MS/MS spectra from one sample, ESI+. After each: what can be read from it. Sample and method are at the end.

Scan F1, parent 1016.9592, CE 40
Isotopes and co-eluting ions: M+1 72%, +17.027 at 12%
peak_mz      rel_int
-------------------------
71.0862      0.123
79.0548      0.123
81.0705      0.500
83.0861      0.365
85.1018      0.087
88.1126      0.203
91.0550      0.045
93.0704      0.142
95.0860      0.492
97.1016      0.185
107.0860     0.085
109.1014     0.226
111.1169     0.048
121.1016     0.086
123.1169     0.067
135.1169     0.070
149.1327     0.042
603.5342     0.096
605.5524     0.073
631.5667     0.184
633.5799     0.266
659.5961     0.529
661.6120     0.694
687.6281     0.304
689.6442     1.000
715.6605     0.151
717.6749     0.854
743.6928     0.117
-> Ion formula C65H126NO6+; adduct and structure open. (p = 0.99). RT = 17.5 min.
Fragment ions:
- 743.6928: C49H91O4+
- 717.6749: C47H89O4+
- 715.6605: C47H87O4+
- 689.6442: C45H85O4+
- 687.6281: C45H83O4+
- 661.6120: C43H81O4+
- 659.5961: C43H79O4+
- 633.5799: C41H77O4+
- 631.5667: C41H75O4+
- 605.5524: C39H73O4+
- 603.5342: C39H71O4+
- 149.1327: C11H17+
- 135.1169: C10H15+
- 123.1169: C9H15+
- 121.1016: C9H13+
- 111.1169: C8H15+
- 109.1014: C8H13+
- 107.0860: C8H11+
- 97.1016: C7H13+
- 95.0860: C7H11+
- 93.0704: C7H9+
- 91.0550: C7H7+
- 85.1018: C6H13+
- 83.0861: C6H11+
- 81.0705: C6H9+
- 79.0548: C6H7+
- 71.0862: C5H11+

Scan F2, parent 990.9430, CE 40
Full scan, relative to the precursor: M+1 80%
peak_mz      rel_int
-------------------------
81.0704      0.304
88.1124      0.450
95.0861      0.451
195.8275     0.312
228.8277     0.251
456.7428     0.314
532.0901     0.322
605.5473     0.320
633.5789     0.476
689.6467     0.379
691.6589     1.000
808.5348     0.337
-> Ion formula C63H124NO6+; adduct and structure open. Likely class: Glycerolipids. (p = 1.00). RT = 17.6 min.
Fragment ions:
- 691.6589: C45H87O4+
- 689.6467: C45H85O4+
- 95.0861: C7H11+
- 81.0704: C6H9+

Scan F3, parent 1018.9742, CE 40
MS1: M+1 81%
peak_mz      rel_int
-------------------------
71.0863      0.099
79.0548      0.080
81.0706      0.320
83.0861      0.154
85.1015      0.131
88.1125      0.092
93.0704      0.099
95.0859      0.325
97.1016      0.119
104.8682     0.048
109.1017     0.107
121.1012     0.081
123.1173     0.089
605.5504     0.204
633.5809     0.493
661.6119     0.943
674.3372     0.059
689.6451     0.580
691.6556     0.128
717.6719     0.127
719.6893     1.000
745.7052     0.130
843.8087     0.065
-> Lipid: TG 62:1 (C65H124O6, [M+NH4]+). Sum composition; the individual chains are not resolved. RT = 17.7 min.
Fragment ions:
- 745.7052: C49H93O4+
- 719.6893: C47H91O4+
- 689.6451: C45H85O4+
- 661.6119: C43H81O4+
- 633.5809: C41H77O4+
- 605.5504: C39H73O4+
- 123.1173: C9H15+
- 121.1012: C9H13+
- 109.1017: C8H13+
- 97.1016: C7H13+
- 95.0859: C7H11+
- 93.0704: C7H9+
- 88.1125: C5H14N+
- 85.1015: C6H13+
- 83.0861: C6H11+
- 81.0706: C6H9+
- 79.0548: C6H7+
- 71.0863: C5H11+

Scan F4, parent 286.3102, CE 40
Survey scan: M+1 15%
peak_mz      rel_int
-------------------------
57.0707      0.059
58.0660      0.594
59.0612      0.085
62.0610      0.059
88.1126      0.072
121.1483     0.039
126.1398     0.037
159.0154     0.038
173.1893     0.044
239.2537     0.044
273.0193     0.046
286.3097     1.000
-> Ion formula C18H40NO+; adduct and structure open. (p = 1.00). RT = 18.0 min.
Fragment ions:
- 286.3097: C18H40NO+ (precursor)
- 88.1126: C5H14N+
- 62.0610: C2H8NO+
- 58.0660: C3H8N+
- 57.0707: C4H9+

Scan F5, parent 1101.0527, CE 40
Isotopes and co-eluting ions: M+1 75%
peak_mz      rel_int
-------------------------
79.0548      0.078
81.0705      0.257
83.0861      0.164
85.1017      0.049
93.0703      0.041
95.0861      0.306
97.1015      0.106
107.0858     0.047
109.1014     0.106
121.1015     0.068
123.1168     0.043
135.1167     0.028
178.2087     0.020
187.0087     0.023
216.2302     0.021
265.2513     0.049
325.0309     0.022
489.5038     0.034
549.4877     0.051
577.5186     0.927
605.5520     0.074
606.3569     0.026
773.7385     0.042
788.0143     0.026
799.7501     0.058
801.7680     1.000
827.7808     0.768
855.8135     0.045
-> Ion formula probably C71H138NO6+. RT = 18.1 min.
Fragment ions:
- 801.7680: C53H101O4+
- 773.7385: C51H97O4+
- 123.1168: C9H15+
- 121.1015: C9H13+
- 109.1014: C8H13+
- 107.0858: C8H11+
- 97.1015: C7H13+
- 95.0861: C7H11+
- 93.0703: C7H9+
- 85.1017: C6H13+
- 83.0861: C6H11+
- 81.0705: C6H9+
- 79.0548: C6H7+

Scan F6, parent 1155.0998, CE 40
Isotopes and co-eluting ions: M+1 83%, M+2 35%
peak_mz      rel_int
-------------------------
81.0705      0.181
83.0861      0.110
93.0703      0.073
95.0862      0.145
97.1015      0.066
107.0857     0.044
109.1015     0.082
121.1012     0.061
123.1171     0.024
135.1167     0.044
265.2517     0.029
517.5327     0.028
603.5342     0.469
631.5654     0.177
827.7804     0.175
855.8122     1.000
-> Ion formula C75H144NO6+; adduct and structure open. Likely class: Glycerolipids. (p = 0.92). RT = 18.2 min.
Fragment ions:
- 855.8122: C56H105NO4+•
- 827.7804: C54H101NO4+•
- 135.1167: C10H15+
- 121.1012: C9H13+
- 109.1015: C8H13+
- 107.0857: C8H11+
- 97.1015: C7H13+
- 95.0862: C7H11+
- 93.0703: C7H9+
- 83.0861: C6H11+
- 81.0705: C6H9+

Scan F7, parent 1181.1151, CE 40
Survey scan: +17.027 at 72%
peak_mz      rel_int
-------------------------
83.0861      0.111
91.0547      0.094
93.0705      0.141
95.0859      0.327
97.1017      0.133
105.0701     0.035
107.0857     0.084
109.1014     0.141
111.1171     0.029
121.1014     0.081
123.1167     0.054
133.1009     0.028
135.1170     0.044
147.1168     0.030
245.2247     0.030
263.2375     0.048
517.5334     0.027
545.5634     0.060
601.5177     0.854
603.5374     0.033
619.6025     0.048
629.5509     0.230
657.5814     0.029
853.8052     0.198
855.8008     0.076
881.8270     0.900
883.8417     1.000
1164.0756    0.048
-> Ion formula C77H146NO6+; adduct and structure open. (p = 0.92). RT = 18.2 min.
Fragment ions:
- 883.8417: C58H109NO4+•
- 881.8270: C58H107NO4+•
- 853.8052: C57H105O4+
- 263.2375: C18H31O+
- 135.1170: C10H15+
- 123.1167: C9H15+
- 121.1014: C9H13+
- 109.1014: C8H13+
- 107.0857: C8H11+
- 97.1017: C7H13+
- 95.0859: C7H11+
- 93.0705: C7H9+
- 91.0547: C7H7+
- 83.0861: C6H11+

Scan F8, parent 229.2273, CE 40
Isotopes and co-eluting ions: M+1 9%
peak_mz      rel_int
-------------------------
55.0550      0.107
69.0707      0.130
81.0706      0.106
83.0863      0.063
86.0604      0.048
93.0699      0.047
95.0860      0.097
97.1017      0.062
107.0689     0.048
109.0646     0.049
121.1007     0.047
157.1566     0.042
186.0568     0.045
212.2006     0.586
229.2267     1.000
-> Ion C13H29N2O+, likely [M+H]+ of C13H28N2O; structure open. (p = 0.78). RT = 19.0 min.
Fragment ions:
- 229.2267: C13H29N2O+ (precursor)
- 212.2006: C13H26NO+ (loss of NH3)
- 121.1007: C9H13+
- 109.0646: C7H9O+
- 97.1017: C7H13+
- 95.0860: C7H11+
- 93.0699: C7H9+
- 86.0604: C4H8NO+
- 83.0863: C6H11+
- 81.0706: C6H9+
- 69.0707: C5H9+
- 55.0550: C4H7+

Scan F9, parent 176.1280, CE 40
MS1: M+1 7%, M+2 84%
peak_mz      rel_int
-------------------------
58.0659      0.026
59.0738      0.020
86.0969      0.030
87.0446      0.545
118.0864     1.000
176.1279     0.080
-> Ion formula C8H18NO3+; adduct and structure open. (p = 0.96). RT = 19.0 min.
Ranked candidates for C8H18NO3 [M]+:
- C[N+](C)(C)CC(=O)OCCCO (in silico) 18%
- not listed 82%
Fragment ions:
- 176.1279: C8H18NO3+ (precursor)
- 118.0864: C5H12NO2+ (loss of C3H6O)
- 87.0446: C4H7O2+ (loss of C4H11NO)

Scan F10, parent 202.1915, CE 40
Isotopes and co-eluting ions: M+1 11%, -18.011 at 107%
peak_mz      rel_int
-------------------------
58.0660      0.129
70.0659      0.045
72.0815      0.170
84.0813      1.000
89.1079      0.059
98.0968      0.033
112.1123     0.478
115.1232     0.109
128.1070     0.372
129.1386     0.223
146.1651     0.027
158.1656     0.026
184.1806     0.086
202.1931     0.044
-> Ion formula C10H24N3O+; adduct and structure open. (p = 1.00). RT = 19.0 min.
Fragment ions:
- 202.1931: C10H24N3O+ (precursor)
- 184.1806: C10H22N3+ (loss of H2O)
- 129.1386: C7H17N2+ (loss of C3H7NO)
- 128.1070: C7H14NO+ (loss of C3H10N2)
- 115.1232: C6H15N2+ (loss of C4H9NO)
- 112.1123: C7H14N+ (loss of C3H10N2O)
- 89.1079: C4H13N2+
- 84.0813: C5H10N+
- 72.0815: C4H10N+
- 70.0659: C4H8N+
- 58.0660: C3H8N+

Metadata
Sample origin: Mus musculus
Mass spectrometer: Thermo Q Exactive Plus Orbitrap
Time: 3 days post-surgery
Treatment: transverse aortic constriction
Material: heart
Method: positive ion mode, reversed phase C18
Genotype: Fgf21 floxed control (wild type)
Sample metadata: timepoint: 3 Days
Study: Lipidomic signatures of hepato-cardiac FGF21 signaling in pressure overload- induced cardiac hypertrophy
